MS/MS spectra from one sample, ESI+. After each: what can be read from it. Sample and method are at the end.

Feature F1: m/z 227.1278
strong (>30%): 227.128 [C12H19O4+ precursor] 163.112 [C11H15O+ (loss of CH2O2 + H2O)] 135.117 [C10H15+ (loss of C2H4O4)] 145.101 [C11H13+ (loss of CH6O4)]
medium (5-30%): 95.086 [C7H11+ (loss of C5H8O4)] 107.086 [C8H11+ (loss of C4H8O4)] 93.070 [C7H9+ (loss of C5H10O4)] 181.122 [C11H17O2+ (loss of CH2O2)] 121.101 [C9H13+ (loss of C3H6O4)] 79.054 [C6H7+ (loss of C6H12O4)] 81.070 [C6H9+ (loss of C6H10O4)] 125.096 119.086 [C9H11+ (loss of C3H8O4)] 97.101 83.086 107.049 [C7H7O+ (loss of C5H12O3)] 117.070 [C9H9+ (loss of C3H10O4)] 95.049 [C6H7O+ (loss of C6H12O3)] 189.112 121.065 [C8H9O+ (loss of C4H10O3)]
weak (<5%): 109.101 [C8H13+ (loss of C4H6O4)] 99.044 [C5H7O2+ (loss of C7H12O2)] 209.117 [C12H17O3+ (loss of H2O)] 105.070 [C8H9+ (loss of C4H10O4)] 135.081 91.054 [C7H7+ (loss of C5H12O4)] 133.101 125.060 [C7H9O2+ (loss of C5H10O2)]
What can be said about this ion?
Level 3: related to the [M+H]+ ion of Dihydroactinidiolide, CC1(C)CCCC2(C)OC(=O)C=C12, with +CH2O2 (+46.0055 Da). That gives C12H18O4 ([M+H]+). Treat the relationship as a lead only. RT 4.9 min.

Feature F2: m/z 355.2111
strong (>30%): 355.211 [C19H31O6+ precursor] 125.096 83.086 [C6H11+] 97.101 [C7H13+] 111.080 [C7H11O+] 189.112 [C9H17O4+ (loss of C10H14O2)] 139.075 [C8H11O2+] 81.070 [C6H9+] 107.085 [C8H11+] 79.054 [C6H7+] 93.070 [C7H9+] 95.086 [C7H11+] 175.097 [C8H15O4+ (loss of C11H16O2)]
medium (5-30%): 109.101 [C8H13+] 129.091 [C7H13O2+] 157.086 [C8H13O3+ (loss of C11H18O3)] 123.080 [C8H11O+] 153.091 [C9H13O2+] 121.101 [C9H13+] 291.195 [C18H27O3+ (loss of CH2O2 + H2O)] 97.065 [C6H9O+] 167.070 [C9H11O3+ (loss of C10H20O3)] 135.080 263.200 [C17H27O2+ (loss of C2H4O4)] 105.070 [C8H9+] 119.085 [C9H11+] 151.111 [C10H15O+] 171.102 [C9H15O3+ (loss of C10H16O3)]
Best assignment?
The ion is C19H31O6+. Possibly formed in the source. Confidence 0.91. RT 5.0 min.

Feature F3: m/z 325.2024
strong (>30%): 151.075 [C9H11O2+ (loss of C9H18O3)] 179.107 [C11H15O2+ (loss of C7H14O3)] 137.096 [C9H13O+ (loss of C9H16O4)] 95.086 [C7H11+] 81.070 [C6H9+] 109.101 [C8H13+] 289.180 [C18H25O3+ (loss of 2 H2O)] 107.086 [C8H11+] 119.086 [C9H11+] 93.070 [C7H9+] 123.080 [C8H11O+] 121.101 [C9H13+]
medium (5-30%): 173.117 [C9H17O3+ (loss of C9H12O2)] 307.190 [C18H27O4+ (loss of H2O)] 325.198 [C18H29O5+ precursor] 149.096 [C10H13O+ (loss of C8H16O4)] 165.091 [C10H13O2+ (loss of C8H16O3)] 79.054 [C6H7+] 105.070 [C8H9+] 261.185 [C17H25O2+ (loss of CH2O2 + H2O)] 155.107 [C9H15O2+ (loss of C9H14O3)] 131.085 [C10H11+ (loss of C8H18O5)] 125.096 135.081 133.101 [C10H13+ (loss of C8H16O5)] 83.086 [C6H11+] 145.101 [C11H13+ (loss of C7H16O5)] 109.065 [C7H9O+]
Best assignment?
The ion is C18H29O5+. Confidence 0.93. RT 5.0 min.

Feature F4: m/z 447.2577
strong (>30%): 227.128 [C12H19O4+] 125.096 83.086 [C6H11+] 97.101 [C7H13+] 189.112 [C9H17O4+] 111.080 [C7H11O+] 429.248 [C22H37O8+ (loss of H2O)] 157.086 [C8H13O3+] 245.138 [C12H21O5+] 213.112 [C11H17O4+]
medium (5-30%): 139.075 [C8H11O2+] 203.128 [C10H19O4+] 175.097 [C8H15O4+] 107.086 [C8H11+] 171.102 [C9H15O3+] 231.122 [C11H19O5+] 93.070 [C7H9+] 259.154 [C13H23O5+ (loss of C9H16O4)] 135.081 79.054 [C6H7+] 153.091 [C9H13O2+] 81.070 [C6H9+] 129.091 [C7H13O2+] 95.086 [C7H11+] 121.065 [C8H9O+] 217.143 [C11H21O4+] 383.207 [C20H31O7+ (loss of C2H8O2)] 273.168
Which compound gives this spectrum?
Ion C22H39O9+, likely [M+H]+ of C22H38O9; structure open. Confidence 0.99. RT 5.0 min.

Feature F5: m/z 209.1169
strong (>30%): 135.117 [C10H15+ (loss of C2H2O3)] 95.086 [C7H11+ (loss of C5H6O3)] 93.070 [C7H9+ (loss of C5H8O3)] 163.112 [C11H15O+ (loss of CH2O2)] 145.101 [C11H13+ (loss of CH2O2 + H2O)] 107.086 [C8H11+ (loss of C4H6O3)] 79.054 [C6H7+ (loss of C6H10O3)] 81.070 [C6H9+ (loss of C6H8O3)]
medium (5-30%): 121.101 [C9H13+ (loss of C3H4O3)] 119.085 [C9H11+ (loss of C3H6O3)] 107.049 [C7H7O+ (loss of C5H10O2)] 117.070 [C9H9+ (loss of C3H8O3)] 83.086 121.065 [C8H9O+ (loss of C4H8O2)] 105.070 [C8H9+ (loss of C4H8O3)] 95.049 [C6H7O+ (loss of C6H10O2)] 91.054 [C7H7+ (loss of C5H10O3)] 99.044 97.065 [C6H9O+ (loss of C6H8O2)] 133.101 135.081 209.117 [C12H17O3+ precursor] 125.060 [C7H9O2+ (loss of C5H8O)] 109.101 [C8H13+ (loss of C4H4O3)] 97.028 [C5H5O2+ (loss of C7H12O)] 151.112 83.049 [C5H7O+ (loss of C7H10O2)] 109.065 [C7H9O+ (loss of C5H8O2)]
What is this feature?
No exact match. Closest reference: Dihydroactinidiolide, CC1(C)CCCC2(C)OC(=O)C=C12 ([M+H]+ 181.1223), shifted by +27.9949 (+CO). Ion C12H17O3+, neutral C12H16O3. Treat the relationship as a lead only. RT 5.0 min.

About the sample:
Source given for the study: Homo sapiens
MS platform: Q Exactive
Preparation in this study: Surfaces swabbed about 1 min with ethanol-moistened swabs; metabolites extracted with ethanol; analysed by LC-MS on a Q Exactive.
Extract: ethanol
Material: surface swab
Setting: house
Title: Homechem LCMS data
Repository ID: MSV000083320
